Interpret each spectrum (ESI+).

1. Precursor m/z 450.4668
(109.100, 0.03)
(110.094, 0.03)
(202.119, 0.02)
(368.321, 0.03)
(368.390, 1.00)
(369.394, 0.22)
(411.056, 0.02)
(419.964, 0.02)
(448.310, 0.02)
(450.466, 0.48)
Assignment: Composition C30H60NO+; not identified further. Elutes at 10.6 min.
Chance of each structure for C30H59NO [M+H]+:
  CCCCCCCCCCCCCCCCCCCCCCCC(=O)NC1CCCCC1 (in silico) (0.10)
  not listed (0.90)

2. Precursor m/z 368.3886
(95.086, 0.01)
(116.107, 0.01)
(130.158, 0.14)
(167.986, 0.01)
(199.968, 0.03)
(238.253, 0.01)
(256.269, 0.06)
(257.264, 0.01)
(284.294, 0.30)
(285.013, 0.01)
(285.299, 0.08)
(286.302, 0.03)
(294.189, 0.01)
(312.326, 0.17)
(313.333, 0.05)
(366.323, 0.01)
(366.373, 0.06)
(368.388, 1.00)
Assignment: Ion C24H50NO+, likely [M+H]+ of C24H49NO; structure open. Elutes at 9.4 min.

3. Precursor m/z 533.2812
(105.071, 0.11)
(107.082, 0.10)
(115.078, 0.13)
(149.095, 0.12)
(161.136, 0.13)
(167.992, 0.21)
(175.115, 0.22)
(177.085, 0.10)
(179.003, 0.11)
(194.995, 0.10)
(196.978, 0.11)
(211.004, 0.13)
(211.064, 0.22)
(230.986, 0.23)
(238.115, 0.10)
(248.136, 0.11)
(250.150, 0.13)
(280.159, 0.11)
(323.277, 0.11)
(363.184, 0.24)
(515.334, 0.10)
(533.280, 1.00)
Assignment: No annotation. Elutes at 8.1 min.

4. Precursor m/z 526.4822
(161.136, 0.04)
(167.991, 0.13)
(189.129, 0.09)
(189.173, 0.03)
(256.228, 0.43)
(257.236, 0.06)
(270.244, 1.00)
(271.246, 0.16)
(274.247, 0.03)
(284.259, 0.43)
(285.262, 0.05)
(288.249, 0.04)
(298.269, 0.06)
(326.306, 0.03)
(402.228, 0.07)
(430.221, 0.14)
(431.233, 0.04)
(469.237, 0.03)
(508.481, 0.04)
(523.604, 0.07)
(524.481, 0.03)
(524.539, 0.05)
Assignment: Composition C32H64NO4+; not identified further. Likely class: Carboxylic acids and derivatives. Elutes at 9.5 min.

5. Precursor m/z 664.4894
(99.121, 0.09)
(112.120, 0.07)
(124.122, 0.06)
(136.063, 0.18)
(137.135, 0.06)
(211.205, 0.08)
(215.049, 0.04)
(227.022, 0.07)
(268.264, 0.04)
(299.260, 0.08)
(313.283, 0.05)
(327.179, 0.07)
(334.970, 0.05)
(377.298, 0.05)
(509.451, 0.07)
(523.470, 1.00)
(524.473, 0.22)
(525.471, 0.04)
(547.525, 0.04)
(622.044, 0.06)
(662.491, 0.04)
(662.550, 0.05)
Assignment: [M+H]+ of PE 30:0, C35H70NO8P (rule-based lipid annotation). Sum composition; the individual chains are not resolved. Elutes at 12.1 min.

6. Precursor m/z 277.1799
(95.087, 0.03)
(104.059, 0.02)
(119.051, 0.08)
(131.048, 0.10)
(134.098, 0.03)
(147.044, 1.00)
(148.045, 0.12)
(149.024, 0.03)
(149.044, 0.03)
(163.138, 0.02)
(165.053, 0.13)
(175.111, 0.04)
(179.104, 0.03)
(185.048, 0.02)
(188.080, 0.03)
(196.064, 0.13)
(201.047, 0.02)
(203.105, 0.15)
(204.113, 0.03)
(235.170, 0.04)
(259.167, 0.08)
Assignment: Fragment formulas: 259.167 C17H23O2+, 235.170 C15H23O2+, 203.105 C13H15O2+, 175.111 C12H15O+, 147.044 C9H7O2+, 131.048 C9H7O+. Ion C17H25O3+, likely [M+H]+ of C17H24O3; structure open. Likely class: Cinnamic acids and derivatives. Elutes at 5.8 min.
Chance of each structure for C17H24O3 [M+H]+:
  3,5-Di-tert-butyl-4-hydroxycinnamic acid, (E)-, CC(C)(C)c1cc(C=CC(=O)O)cc(C(C)(C)C)c1O (0.48)
  butyl 3-(4-butoxyphenyl)prop-2-enoate, CCCCOC(=O)C=Cc1ccc(OCCCC)cc1 (0.06)
  not listed (0.46)

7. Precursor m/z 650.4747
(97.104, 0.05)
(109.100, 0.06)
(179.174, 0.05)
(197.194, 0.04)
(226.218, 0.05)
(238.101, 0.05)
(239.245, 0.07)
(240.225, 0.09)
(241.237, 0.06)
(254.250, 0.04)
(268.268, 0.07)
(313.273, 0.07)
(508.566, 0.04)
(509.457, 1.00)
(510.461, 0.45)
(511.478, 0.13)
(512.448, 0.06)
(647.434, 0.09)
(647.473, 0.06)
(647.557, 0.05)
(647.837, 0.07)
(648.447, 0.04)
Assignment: [M+H]+ of PE 29:0, C34H68NO8P (rule-based lipid annotation). Sum composition; the individual chains are not resolved. Elutes at 12.2 min.

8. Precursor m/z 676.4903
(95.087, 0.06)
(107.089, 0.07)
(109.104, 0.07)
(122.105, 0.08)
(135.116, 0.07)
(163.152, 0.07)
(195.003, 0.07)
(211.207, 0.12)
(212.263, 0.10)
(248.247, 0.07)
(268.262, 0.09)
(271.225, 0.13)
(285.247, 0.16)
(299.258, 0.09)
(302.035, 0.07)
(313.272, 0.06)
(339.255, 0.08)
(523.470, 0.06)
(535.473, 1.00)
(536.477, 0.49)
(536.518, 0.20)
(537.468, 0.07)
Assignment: Fragment formulas: 535.473 C34H63O4+, 271.225 C16H31O3+, 211.207 C14H27O+. [M+H]+ of PE 31:1, C36H70NO8P (rule-based lipid annotation). Elutes at 12.2 min.

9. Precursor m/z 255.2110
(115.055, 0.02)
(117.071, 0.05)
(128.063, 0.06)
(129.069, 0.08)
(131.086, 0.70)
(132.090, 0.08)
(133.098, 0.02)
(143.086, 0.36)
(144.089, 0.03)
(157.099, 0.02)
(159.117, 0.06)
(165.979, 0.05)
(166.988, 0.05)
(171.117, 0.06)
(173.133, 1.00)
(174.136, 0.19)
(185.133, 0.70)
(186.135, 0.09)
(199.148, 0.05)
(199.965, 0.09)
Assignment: Assigned ions: 185.133 C14H17+, 173.133 C13H17+, 159.117 C12H15+, 143.086 C11H11+, 131.086 C10H11+, 129.069 C10H9+. Composition C19H27+; not identified further. Elutes at 6.6 min.
Chance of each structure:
  18-Norabieta-8,11,13-trien-4-ol, CC(C)c1ccc2c(c1)CCC1C(C)(O)CCCC21C as [M+H-H2O]+ (0.31)
  CC1=CCCC2(C)c3ccc(C(C)C)cc3CCC12 as [M+H]+ (in silico) (0.06)
  CC1=CCC2(C)c3ccc(C(C)C)cc3CCC2C1 as [M+H]+ (0.04)
  not listed (0.59)

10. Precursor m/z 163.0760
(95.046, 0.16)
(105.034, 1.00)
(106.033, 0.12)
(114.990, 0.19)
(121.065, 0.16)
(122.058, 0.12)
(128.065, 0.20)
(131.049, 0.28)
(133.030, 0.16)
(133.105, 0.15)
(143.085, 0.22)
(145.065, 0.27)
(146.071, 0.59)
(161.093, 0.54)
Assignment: Composition C10H11O2+; not identified further. Possibly formed in the source. Elutes at 6.3 min.

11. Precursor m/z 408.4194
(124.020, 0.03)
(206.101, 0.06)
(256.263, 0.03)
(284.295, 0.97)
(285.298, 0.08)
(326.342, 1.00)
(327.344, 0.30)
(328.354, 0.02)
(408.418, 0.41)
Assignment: Main product ions: 326.342 C21H44NO+, 284.295 C18H38NO+. Ion C27H54NO+, likely [M+H]+ of C27H53NO; structure open. Elutes at 9.6 min.

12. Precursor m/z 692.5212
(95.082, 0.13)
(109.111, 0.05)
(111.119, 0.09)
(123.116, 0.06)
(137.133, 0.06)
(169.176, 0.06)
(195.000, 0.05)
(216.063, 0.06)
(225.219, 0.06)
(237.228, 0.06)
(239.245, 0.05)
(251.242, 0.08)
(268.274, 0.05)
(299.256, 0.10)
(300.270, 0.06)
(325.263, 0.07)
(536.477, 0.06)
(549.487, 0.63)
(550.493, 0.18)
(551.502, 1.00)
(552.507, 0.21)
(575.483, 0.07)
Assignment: Fragment formulas: 551.502 C35H67O4+, 550.493 C31H69NO4P+, 549.487 C35H65O4+, 299.256 C18H35O3+. PE 32:0, C37H74NO8P, [M+H]+; phosphatidylethanolamine by its class-specific fragments. Elutes at 12.2 min.

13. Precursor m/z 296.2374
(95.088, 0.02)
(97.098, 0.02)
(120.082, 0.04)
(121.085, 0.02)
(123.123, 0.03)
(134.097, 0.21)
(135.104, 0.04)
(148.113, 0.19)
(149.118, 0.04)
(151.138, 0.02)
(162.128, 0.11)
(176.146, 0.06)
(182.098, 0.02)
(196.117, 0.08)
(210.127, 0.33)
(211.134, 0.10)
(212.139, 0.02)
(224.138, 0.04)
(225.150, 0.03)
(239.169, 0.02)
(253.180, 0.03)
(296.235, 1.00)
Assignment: Peaks explained: 210.127 C15H16N+, 182.098 C13H12N+, 162.128 C11H16N+, 148.113 C10H14N+, 134.097 C9H12N+, 120.082 C8H10N+. Ion C21H30N+, likely [M+H]+ of C21H29N; structure open. Elutes at 8.0 min.

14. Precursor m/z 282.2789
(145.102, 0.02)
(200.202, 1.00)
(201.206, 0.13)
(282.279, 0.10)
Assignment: Ion C18H36NO+, likely [M+H]+ of C18H35NO; structure open. Elutes at 7.2 min.
Chance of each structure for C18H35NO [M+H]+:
  N-cyclohexyldodecanamide, CCCCCCCCCCCC(=O)NC1CCCCC1 (0.46)
  not listed (0.54)

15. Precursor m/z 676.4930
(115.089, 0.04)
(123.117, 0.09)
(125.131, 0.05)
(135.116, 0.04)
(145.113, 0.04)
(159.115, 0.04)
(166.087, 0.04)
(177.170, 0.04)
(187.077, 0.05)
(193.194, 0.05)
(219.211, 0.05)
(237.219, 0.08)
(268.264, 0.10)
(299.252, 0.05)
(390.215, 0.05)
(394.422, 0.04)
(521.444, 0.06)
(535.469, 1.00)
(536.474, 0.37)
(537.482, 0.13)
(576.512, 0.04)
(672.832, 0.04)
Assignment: phosphatidylethanolamine; PE 31:1; C36H70NO8P; [M+H]+. Elutes at 9.4 min.

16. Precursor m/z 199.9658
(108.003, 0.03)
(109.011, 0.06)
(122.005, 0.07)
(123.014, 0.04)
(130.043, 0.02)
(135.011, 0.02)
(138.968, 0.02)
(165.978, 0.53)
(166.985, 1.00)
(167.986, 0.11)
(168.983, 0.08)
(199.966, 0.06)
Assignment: Main product ions: 165.978 C7H4NS2+, 122.005 C6H4NS+, 109.011 C6H5S+. Ion C7H6NS3+, likely [M+H]+ of C7H5NS3; structure open. Elutes at 8.7 min.
Chance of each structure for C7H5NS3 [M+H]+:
  2-(disulfanyl)-1,3-benzothiazole, SSc1nc2ccccc2s1 (0.31)
  not listed (0.69)

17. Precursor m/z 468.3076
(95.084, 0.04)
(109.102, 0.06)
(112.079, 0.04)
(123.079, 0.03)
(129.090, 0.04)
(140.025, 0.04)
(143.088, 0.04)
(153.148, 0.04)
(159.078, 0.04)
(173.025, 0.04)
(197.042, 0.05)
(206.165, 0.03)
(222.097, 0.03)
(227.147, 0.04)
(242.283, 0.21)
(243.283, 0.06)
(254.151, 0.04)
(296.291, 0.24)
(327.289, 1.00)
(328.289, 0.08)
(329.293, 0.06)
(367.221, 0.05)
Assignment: Level 3: LPE 17:0 | C22H46NO7P | [M+H]+. Elutes at 6.2 min.

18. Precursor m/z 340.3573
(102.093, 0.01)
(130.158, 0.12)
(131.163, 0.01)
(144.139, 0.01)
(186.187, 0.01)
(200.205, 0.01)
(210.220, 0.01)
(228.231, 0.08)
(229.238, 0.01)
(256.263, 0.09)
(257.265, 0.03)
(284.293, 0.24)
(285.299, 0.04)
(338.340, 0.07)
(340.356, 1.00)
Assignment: Peaks explained: 284.293 C18H38NO+, 256.263 C16H34NO+, 130.158 C8H20N+. Ion C22H46NO+, likely [M+H]+ of C22H45NO; structure open. Likely class: Fatty Acyls. Elutes at 8.8 min.
Chance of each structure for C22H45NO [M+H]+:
  N,N-dibutyltetradecanamide, CCCCCCCCCCCCCC(=O)N(CCCC)CCCC (0.30)
  not listed (0.70)

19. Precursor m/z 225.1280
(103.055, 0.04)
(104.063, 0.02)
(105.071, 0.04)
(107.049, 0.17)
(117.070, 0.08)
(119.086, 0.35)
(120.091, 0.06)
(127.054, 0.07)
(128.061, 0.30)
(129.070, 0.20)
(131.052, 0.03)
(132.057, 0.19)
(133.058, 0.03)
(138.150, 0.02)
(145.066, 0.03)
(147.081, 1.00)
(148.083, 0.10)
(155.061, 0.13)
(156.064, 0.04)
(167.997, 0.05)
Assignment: Composition C16H17O+; not identified further. Elutes at 6.8 min.

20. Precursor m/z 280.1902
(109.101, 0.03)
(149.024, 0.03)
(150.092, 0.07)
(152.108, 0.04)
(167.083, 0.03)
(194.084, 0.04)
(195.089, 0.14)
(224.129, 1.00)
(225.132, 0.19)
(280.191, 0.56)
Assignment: Ion C16H26NO3+, likely [M+H]+ of C16H25NO3; structure open. Elutes at 6.0 min.

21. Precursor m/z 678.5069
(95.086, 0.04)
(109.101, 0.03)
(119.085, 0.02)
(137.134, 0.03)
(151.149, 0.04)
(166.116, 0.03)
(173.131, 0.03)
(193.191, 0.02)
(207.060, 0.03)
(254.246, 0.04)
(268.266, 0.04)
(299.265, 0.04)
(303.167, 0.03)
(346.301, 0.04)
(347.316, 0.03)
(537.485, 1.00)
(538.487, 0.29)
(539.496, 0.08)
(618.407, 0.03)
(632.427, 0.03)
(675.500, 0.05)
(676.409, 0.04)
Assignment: Fragments are those of a phosphatidylethanolamine. Mass fits PE 31:0, C36H72NO8P, as [M+H]+. Elutes at 8.1 min.

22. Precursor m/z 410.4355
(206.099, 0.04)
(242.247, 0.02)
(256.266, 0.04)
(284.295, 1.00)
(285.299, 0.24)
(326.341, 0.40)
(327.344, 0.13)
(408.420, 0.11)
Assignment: Fragments: 326.341 C21H44NO+, 284.295 C18H38NO+. Ion C27H56NO+, likely [M+H]+ of C27H55NO; structure open. Likely class: Fatty Acyls. Elutes at 9.6 min.
Chance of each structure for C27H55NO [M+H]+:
  N-nonyloctadecanamide, CCCCCCCCCCCCCCCCCC(=O)NCCCCCCCCC (0.14)
  N-(7-methyloctyl)octadecanamide, CCCCCCCCCCCCCCCCCC(=O)NCCCCCCC(C)C (0.04)
  not listed (0.82)

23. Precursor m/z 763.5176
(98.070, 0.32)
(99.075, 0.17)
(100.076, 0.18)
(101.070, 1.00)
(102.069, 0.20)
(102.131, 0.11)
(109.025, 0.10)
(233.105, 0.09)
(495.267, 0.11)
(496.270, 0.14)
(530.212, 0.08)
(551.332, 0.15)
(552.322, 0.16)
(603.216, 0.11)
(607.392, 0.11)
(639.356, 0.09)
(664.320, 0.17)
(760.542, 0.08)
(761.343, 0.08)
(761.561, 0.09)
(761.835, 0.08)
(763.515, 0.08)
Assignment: No confident match or formula. Elutes at 10.4 min.

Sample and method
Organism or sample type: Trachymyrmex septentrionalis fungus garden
Acquired on: maXis
Method: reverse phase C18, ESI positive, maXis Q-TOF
Extract: dichloromethane-methanol 2:1
Material: fungus garden
Latitude and longitude as deposited: 33.01 N, 81.90 W
Dataset: IIN - Fungus-growing T. septentrionalis Gardens Extracts LC-MS/MS
Tags: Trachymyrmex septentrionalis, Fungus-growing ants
